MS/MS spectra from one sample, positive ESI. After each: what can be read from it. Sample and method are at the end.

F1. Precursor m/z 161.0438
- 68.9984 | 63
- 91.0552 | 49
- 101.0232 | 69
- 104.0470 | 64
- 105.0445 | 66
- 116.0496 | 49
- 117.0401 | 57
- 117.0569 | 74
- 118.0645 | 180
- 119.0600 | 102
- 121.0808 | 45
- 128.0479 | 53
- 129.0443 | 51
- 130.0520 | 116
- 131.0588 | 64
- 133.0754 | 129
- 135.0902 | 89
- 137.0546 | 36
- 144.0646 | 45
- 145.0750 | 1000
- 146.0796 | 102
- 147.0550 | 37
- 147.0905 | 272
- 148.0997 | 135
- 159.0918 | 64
Unassigned. Observed at 0.5 min.

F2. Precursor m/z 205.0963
- 91.0546 | 65 (C7H7+)
- 115.0539 | 205 (C9H7+ (loss of C2H6N2O2))
- 116.0577 | 30
- 117.0582 | 148
- 118.0648 | 977 (C8H8N+ (piece *c1c[nH]c2ccccc12))
- 119.0679 | 69
- 130.0646 | 201 (C9H8N+ indolylmethyl (quinolinium))
- 131.0692 | 23
- 132.0803 | 328 (C9H10N+ (piece *Cc1c[nH]c2ccccc12))
- 133.0835 | 26
- 142.0646 | 258 (C10H8N+ (loss of CH5NO2))
- 143.0722 | 542
- 144.0796 | 495 (C10H10N+ (loss of CH3NO2))
- 145.0830 | 38
- 146.0594 | 1000 (C9H8NO+ (loss of C2H5NO))
- 147.0625 | 76
- 155.0595 | 27
- 159.0910 | 165 (C10H11N2+ tryptophan immonium)
- 160.0755 | 28
- 170.0594 | 189 (C11H8NO+ (loss of H2O + NH3))
- 188.0698 | 151 (C11H10NO2+ (loss of NH3))
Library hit: Tryptophan; C11H12N2O2; [M+H]+; NC(Cc1c[nH]c2ccccc12)C(=O)O. Isomers are not excluded. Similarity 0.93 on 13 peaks. Observed at 0.8 min.

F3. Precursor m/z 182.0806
- 91.0547 | 1000 (C7H7+ benzyl/tropylium)
- 92.0580 | 62
- 95.0494 | 407 (C6H7O+ (piece *c1ccc(O)cc1))
- 96.0523 | 26
- 103.0540 | 38 (C8H7+ (loss of CH5NO3))
- 105.0448 | 35
- 107.0494 | 233 (C7H7O+ hydroxybenzyl)
- 109.0646 | 46 (C7H9O+ (piece *Cc1ccc(O)cc1))
- 117.0571 | 28
- 118.0649 | 83 (C8H8N+ (loss of CH2O2 + H2O))
- 119.0490 | 695 (C8H7O+ (loss of CH5NO2))
- 120.0528 | 55
- 123.0437 | 508 (C7H7O2+ (loss of C2H5NO))
- 124.0465 | 26
- 136.0753 | 714 (C8H10NO+ tyrosine immonium)
- 137.0780 | 60
- 147.0438 | 72 (C9H7O2+ (loss of H2O + NH3))
[M+H]+, C9H11NO3, O=C(O)C(N)Cc1ccc(O)cc1, Tyrosine [level 2] No standard was run, so an isomer is possible. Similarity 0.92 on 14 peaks. Observed at 0.3 min.

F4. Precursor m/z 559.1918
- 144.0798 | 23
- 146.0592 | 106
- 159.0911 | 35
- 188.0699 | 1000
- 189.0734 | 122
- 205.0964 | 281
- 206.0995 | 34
Unknown. Observed at 0.9 min.

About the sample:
Organism or sample type: Solanum tuberosum
Acquired on: maXis
Preparation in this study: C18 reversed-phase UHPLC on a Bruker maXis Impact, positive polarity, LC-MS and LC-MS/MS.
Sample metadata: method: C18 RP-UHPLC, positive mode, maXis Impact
Dataset: Food potato 2018
MassIVE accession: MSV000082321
